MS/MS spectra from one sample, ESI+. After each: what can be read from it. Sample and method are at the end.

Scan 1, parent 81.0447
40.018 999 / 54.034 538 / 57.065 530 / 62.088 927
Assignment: Composition C4H5N2+; not identified further. RT = 6.3 min CE 35.
Peak formulas, by exact mass: 54.034 C3H4N+ (loss of HCN); 40.018 C2H2N+ (loss of C2H3N)

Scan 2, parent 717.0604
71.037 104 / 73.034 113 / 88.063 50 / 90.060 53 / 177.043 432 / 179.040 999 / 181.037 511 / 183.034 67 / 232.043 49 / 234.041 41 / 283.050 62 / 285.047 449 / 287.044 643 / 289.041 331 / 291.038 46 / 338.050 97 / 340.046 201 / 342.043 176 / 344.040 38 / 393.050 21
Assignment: Not annotated. RT = 6.2 min CE 35.

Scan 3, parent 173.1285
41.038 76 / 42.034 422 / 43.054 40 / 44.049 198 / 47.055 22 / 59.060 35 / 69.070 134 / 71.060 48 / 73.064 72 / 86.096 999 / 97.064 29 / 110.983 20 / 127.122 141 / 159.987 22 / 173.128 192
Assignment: C8H17N2O2+; most likely C8H16N2O2 as [M+H]+. No structure assigned. Class: Carboxylic acids and derivatives. RT = 6.2 min CE 35.
Peak formulas, by exact mass: 173.128 precursor; 127.122 C7H15N2+ (loss of CH2O2); 86.096 C5H12N+ (loss of C3H5NO2); 73.064 C4H9O+ (loss of C4H8N2O); 71.060 C3H7N2+ (loss of C5H10O2); 69.070 C5H9+ (loss of C3H8N2O2); 44.049 C2H6N+ (loss of C6H11NO2); 42.034 C2H4N+ (loss of C6H13NO2); 41.038 C3H5+ (loss of C5H12N2O2)
Chance of each structure for C8H16N2O2 [M+H]+: CC(N)=NC(CC(C)C)C(=O)O (in silico) 0.15; other 0.85

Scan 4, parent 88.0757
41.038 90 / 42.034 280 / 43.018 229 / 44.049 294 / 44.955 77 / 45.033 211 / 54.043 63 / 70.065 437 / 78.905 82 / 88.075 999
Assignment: Composition C4H10NO+; not identified further. RT = 6.3 min CE 35.
Peak formulas, by exact mass: 88.075 precursor; 70.065 C4H8N+ (loss of H2O); 45.033 C2H5O+ (loss of C2H5N); 44.049 C2H6N+ (loss of C2H4O); 43.018 C2H3O+ (loss of C2H7N); 42.034 C2H4N+ (loss of C2H6O); 41.038 C3H5+ (loss of CH5NO)

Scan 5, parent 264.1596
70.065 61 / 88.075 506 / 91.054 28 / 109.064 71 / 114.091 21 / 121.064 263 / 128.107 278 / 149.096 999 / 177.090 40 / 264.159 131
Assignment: Composition C15H22NO3+; not identified further. RT = 6.3 min CE 35.
Peak formulas, by exact mass: 264.159 precursor; 177.090 C11H13O2+ (loss of C4H9NO); 149.096 C10H13O+ (loss of C5H9NO2); 128.107 C7H14NO+ (loss of C8H8O2); 121.064 C8H9O+ (loss of C7H13NO2); 109.064 C7H9O+ (loss of C8H13NO2); 88.075 C4H10NO+ (loss of C11H12O2); 70.065 C4H8N+ (loss of C11H14O3)

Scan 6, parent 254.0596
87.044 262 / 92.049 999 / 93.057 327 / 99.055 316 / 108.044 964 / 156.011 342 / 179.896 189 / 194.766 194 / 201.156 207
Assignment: Composition C10H12N3O3S+; not identified further. Class: Benzene and substituted derivatives. RT = 6.2 min CE 35.
Peak formulas, by exact mass: 156.011 C6H6NO2S+ (loss of C4H6N2O); 108.044 C6H6NO+ (loss of C4H6N2O2S); 99.055 C4H7N2O+ (loss of C6H5NO2S); 93.057 C6H7N+•; 92.049 C6H6N+ (loss of C4H6N2O3S); 87.044 C4H7O2+ (loss of C6H5N3OS)

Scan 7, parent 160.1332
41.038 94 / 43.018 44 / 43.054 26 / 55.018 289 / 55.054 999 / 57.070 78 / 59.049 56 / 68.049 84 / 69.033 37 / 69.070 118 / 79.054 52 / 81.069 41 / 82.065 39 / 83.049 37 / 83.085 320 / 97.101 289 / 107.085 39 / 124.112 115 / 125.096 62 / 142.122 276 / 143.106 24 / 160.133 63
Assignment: [M+H]+, C8H17NO2, CC(C)CC(CN)CC(=O)O, Pregabalin [level 2]. (Organic acids and derivatives / Carboxylic acids and derivatives). RT = 6.3 min CE 35.
Peak formulas, by exact mass: 160.133 precursor; 143.106 C8H15O2+ (loss of NH3); 142.122 C8H16NO+ (loss of H2O); 125.096 C8H13O+ (loss of H2O + NH3); 124.112 C8H14N+ (loss of 2 H2O); 107.085 C8H11+ (loss of 2 H2O + NH3); 97.101 C7H13+ (loss of CH5NO2); 83.085 C6H11+ (loss of C2H7NO2); 82.065 C5H8N+ (loss of C3H10O2); 81.069 C6H9+ (loss of C2H9NO2); 79.054 C6H7+ (loss of C2H11NO2); 69.070 C5H9+ (loss of C3H9NO2); 69.033 C4H5O+ (loss of C4H13NO); 68.049 C4H6N+ (loss of C4H12O2); 59.049 C3H7O+ (loss of C5H11NO); 57.070 C4H9+ (*CC(C)C); 55.054 C4H7+ (loss of C4H11NO2); 55.018 C3H3O+ (loss of C5H15NO)

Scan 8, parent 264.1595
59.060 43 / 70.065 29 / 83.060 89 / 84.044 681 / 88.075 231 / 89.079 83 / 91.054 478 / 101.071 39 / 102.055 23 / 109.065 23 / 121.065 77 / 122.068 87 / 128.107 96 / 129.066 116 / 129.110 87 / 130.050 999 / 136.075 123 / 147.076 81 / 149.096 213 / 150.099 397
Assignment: Composition C15H22NO3+; not identified further. RT = 6.2 min CE 35.
Peak formulas, by exact mass: 149.096 C10H13O+ (loss of C5H9NO2); 136.075 C8H10NO+ (loss of C7H12O2); 130.050 C5H8NO3+ (loss of C10H14); 128.107 C7H14NO+ (loss of C8H8O2); 121.065 C8H9O+ (loss of C7H13NO2); 91.054 C7H7+ (loss of C8H15NO3); 88.075 C4H10NO+ (loss of C11H12O2); 84.044 C4H6NO+ (loss of C11H16O2)

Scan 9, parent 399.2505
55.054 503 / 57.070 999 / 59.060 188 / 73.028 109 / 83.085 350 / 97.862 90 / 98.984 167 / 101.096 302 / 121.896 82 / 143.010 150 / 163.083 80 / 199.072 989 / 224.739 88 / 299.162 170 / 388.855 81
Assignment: [M+H]+ of C18H39O7P: Tri(butoxyethyl)phosphate, CCCCOCCOP(=O)(OCCOCCCC)OCCOCCCC, or an isomer much like it. RT = 6.3 min CE 35.
Peak formulas, by exact mass: 299.162 C12H28O6P+ (loss of C6H12O); 199.072 C6H16O5P+; 143.010 C2H8O5P+; 101.096 C6H13O+; 98.984 H4O4P+; 83.085 C6H11+; 73.028 C3H5O2+; 57.070 C4H9+; 55.054 C4H7+
Chance of each structure for C18H39O7P [M+H]+: Tri(butoxyethyl)phosphate, CCCCOCCOP(=O)(OCCOCCCC)OCCOCCCC 0.47; other 0.53

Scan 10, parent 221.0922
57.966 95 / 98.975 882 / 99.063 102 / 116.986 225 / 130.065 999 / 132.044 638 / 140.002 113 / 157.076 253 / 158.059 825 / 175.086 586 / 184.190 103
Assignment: C11H13N2O3+; most likely C11H12N2O3 as [M+H]+. No structure assigned. RT = 6.3 min CE 35.
Peak formulas, by exact mass: 175.086 C10H11N2O+ (loss of CH2O2); 158.059 C10H8NO+ (loss of CH5NO2); 157.076 C10H9N2+ (loss of CH2O2 + H2O); 132.044 C8H6NO+ (loss of C3H7NO2); 130.065 C9H8N+ (loss of C2H5NO3)
Chance of each structure for C11H12N2O3 [M+H]+: Oxindolylalanine, NC(CC1C(=O)Nc2ccccc21)C(=O)O 0.48; O=C(O)C1CC2c3ccccc3NOC2N1 0.08; O=C(O)C1CC2(O)c3ccccc3NC2N1 0.03; other 0.41

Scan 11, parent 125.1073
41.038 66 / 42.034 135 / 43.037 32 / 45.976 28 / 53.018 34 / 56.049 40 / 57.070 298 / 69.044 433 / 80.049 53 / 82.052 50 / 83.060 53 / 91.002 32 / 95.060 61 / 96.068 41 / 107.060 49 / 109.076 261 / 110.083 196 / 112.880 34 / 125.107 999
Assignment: Composition C7H13N2+; not identified further. Class: Azoles. RT = 6.3 min CE 35.
Peak formulas, by exact mass: 125.107 precursor; 109.076 C6H9N2+ (loss of CH4); 95.060 C5H7N2+ (loss of C2H6); 83.060 C4H7N2+ (loss of C3H6); 80.049 C5H6N+ (loss of C2H7N); 69.044 C3H5N2+ (loss of C4H8); 57.070 C4H9+ (loss of C3H4N2); 56.049 C3H6N+ (loss of C4H7N); 42.034 C2H4N+ (loss of C5H9N); 41.038 C3H5+ (loss of C4H8N2)

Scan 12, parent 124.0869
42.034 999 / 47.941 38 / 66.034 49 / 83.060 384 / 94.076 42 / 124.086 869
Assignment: Composition C6H10N3+; not identified further. RT = 6.2 min CE 35.
Peak formulas, by exact mass: 124.086 precursor; 83.060 C4H7N2+ (loss of C2H3N); 66.034 C4H4N+ (loss of C2H6N2); 42.034 C2H4N+ (loss of C4H6N2)

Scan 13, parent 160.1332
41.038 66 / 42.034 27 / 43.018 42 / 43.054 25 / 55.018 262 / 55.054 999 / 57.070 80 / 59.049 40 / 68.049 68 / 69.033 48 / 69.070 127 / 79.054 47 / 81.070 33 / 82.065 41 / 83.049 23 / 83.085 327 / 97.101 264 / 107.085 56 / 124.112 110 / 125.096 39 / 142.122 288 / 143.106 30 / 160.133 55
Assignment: Putatively Pregabalin (C8H17NO2, [M+H]+): CC(C)CC(CN)CC(=O)O. Class: Organic acids and derivatives / Carboxylic acids and derivatives. RT = 6.2 min CE 35.
Peak formulas, by exact mass: 160.133 precursor; 143.106 C8H15O2+ (loss of NH3); 142.122 C8H16NO+ (loss of H2O); 125.096 C8H13O+ (loss of H2O + NH3); 124.112 C8H14N+ (loss of 2 H2O); 107.085 C8H11+ (loss of 2 H2O + NH3); 97.101 C7H13+ (loss of CH5NO2); 83.085 C6H11+ (loss of C2H7NO2); 82.065 C5H8N+ (loss of C3H10O2); 81.070 C6H9+ (loss of C2H9NO2); 79.054 C6H7+ (loss of C2H11NO2); 69.070 C5H9+ (loss of C3H9NO2); 69.033 C4H5O+ (loss of C4H13NO); 68.049 C4H6N+ (loss of C4H12O2); 59.049 C3H7O+ (loss of C5H11NO); 57.070 C4H9+ (*CC(C)C); 55.054 C4H7+ (loss of C4H11NO2); 55.018 C3H3O+ (loss of C5H15NO)

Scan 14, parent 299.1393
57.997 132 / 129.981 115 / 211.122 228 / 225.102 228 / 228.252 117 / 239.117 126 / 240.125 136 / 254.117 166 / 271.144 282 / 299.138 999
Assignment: Tentative composition C17H19N2O3+. RT = 6.3 min CE 35.
Peak formulas, by exact mass: 299.138 precursor; 271.144 C16H19N2O2+ (loss of CO); 254.117 C16H16NO2+ (loss of CH3NO); 240.125 C15H16N2O+•; 239.117 C15H15N2O+ (loss of C2H4O2); 225.102 C14H13N2O+ (loss of C3H6O2); 211.122 C14H15N2+ (loss of C3H4O3)

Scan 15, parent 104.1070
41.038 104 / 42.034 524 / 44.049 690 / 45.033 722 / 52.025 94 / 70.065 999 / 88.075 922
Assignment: Composition C5H14NO+; not identified further. RT = 6.2 min CE 35.
Peak formulas, by exact mass: 88.075 C4H10NO+ (loss of CH4); 70.065 C4H8N+ (loss of CH6O); 45.033 C2H5O+ (loss of C3H9N); 44.049 C2H6N+ (loss of C3H8O); 42.034 C2H4N+ (loss of C3H10O); 41.038 C3H5+ (loss of C2H9NO)

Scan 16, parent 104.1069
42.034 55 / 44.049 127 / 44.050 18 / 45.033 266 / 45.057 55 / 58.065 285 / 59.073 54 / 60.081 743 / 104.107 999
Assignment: [M]+ of Choline (C5H14NO); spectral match. C[N+](C)(C)CCO. Belongs to Organonitrogen compounds. RT = 6.2 min CE 35.
Peak formulas, by exact mass: 104.107 precursor; 60.081 C3H10N+ protonated trimethylamine; 58.065 C3H8N+ dimethyliminium; 45.033 C2H5O+ (loss of C3H9N); 44.049 C2H6N+ (loss of C3H8O); 42.034 C2H4N+ (loss of C3H10O)

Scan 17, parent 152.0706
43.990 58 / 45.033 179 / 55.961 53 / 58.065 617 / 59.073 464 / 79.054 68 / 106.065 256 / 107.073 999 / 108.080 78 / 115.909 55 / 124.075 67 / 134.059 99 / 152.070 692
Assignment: C8H10NO2+; most likely C8H9NO2 as [M+H]+. No structure assigned. Class: Pyridines and derivatives. RT = 6.3 min CE 35.
Peak formulas, by exact mass: 152.070 precursor; 134.059 C8H8NO+ (loss of H2O); 124.075 C7H10NO+ (loss of CO); 108.080 C7H10N+ (loss of CO2); 107.073 C7H9N+•; 106.065 C7H8N+ (loss of CH2O2); 79.054 C6H7+ (loss of C2H3NO2); 45.033 C2H5O+ (loss of C6H5NO)

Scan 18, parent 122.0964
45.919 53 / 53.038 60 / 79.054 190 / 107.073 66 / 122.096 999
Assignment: C8H12N+; most likely C8H11N as [M+H]+. No structure assigned. RT = 6.2 min CE 35.
Peak formulas, by exact mass: 122.096 precursor; 107.073 C7H9N+•; 79.054 C6H7+ (loss of C2H5N); 53.038 C4H5+ (loss of C4H7N)
Chance of each structure for C8H11N [M+H]+: 2,4-Dimethylaniline, Cc1ccc(N)c(C)c1 0.30; 2,5-Xylidine, Cc1ccc(C)c(N)c1 0.14; 3,5-Xylidine, Cc1cc(C)cc(N)c1 0.14; 2,4,6-Trimethylpyridine, Cc1cc(C)nc(C)c1 0.13; other 0.29

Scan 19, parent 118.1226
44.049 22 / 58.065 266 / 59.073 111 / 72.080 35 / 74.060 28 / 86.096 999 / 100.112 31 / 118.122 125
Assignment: Composition C6H16NO+; not identified further. RT = 6.3 min CE 35.
Peak formulas, by exact mass: 118.122 precursor; 86.096 C5H12N+ (loss of CH4O); 58.065 C3H8N+ (loss of C3H8O)
Chance of each structure for C6H15NO [M+H]+: N,N-diethylethanamine oxide, CC[N+]([O-])(CC)CC 0.11; other 0.89

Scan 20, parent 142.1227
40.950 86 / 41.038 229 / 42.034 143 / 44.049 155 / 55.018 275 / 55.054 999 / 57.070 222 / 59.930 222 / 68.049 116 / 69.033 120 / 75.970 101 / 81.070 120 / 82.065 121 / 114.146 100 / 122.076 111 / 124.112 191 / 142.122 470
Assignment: Composition C8H16NO+; not identified further. RT = 6.3 min CE 35.
Peak formulas, by exact mass: 142.122 precursor; 124.112 C8H14N+ (loss of H2O); 82.065 C5H8N+ (loss of C3H8O); 81.070 C6H9+ (loss of C2H7NO); 69.033 C4H5O+ (loss of C4H11N); 68.049 C4H6N+ (loss of C4H10O); 57.070 C4H9+ (loss of C4H7NO); 55.054 C4H7+ (loss of C4H9NO); 55.018 C3H3O+ (loss of C5H13N); 44.049 C2H6N+ (loss of C6H10O); 42.034 C2H4N+ (loss of C6H12O); 41.038 C3H5+ (loss of C5H11NO)

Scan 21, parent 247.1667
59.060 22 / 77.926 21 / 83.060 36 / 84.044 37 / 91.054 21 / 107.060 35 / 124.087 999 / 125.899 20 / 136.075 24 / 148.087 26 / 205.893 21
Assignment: Composition C12H19N6+; not identified further. Another ion of the same compound would help confirm this. RT = 6.2 min CE 35.
Peak formulas, by exact mass: 124.087 C6H10N3+ (loss of C6H9N3)

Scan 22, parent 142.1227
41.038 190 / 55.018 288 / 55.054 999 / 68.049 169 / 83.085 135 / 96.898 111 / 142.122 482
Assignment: Composition C8H16NO+; not identified further. RT = 6.2 min CE 35.
Peak formulas, by exact mass: 142.122 precursor; 83.085 C6H11+ (loss of C2H5NO); 68.049 C4H6N+ (loss of C4H10O); 55.054 C4H7+ (loss of C4H9NO); 55.018 C3H3O+ (loss of C5H13N); 41.038 C3H5+ (loss of C5H11NO)

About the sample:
Source: Homo sapiens
MS platform: Thermo Orbitrap Fusion Lumos Tribrid
Sample metadata: treatment: CD19 CAR T cell therapy; method: HILIC positive; time: day 28 after CAR T infusion; material: bone marrow serum; clinical group: leukemia, short-term responder to CD19 CAR T therapy; sample source: Bone marrow serum
Study: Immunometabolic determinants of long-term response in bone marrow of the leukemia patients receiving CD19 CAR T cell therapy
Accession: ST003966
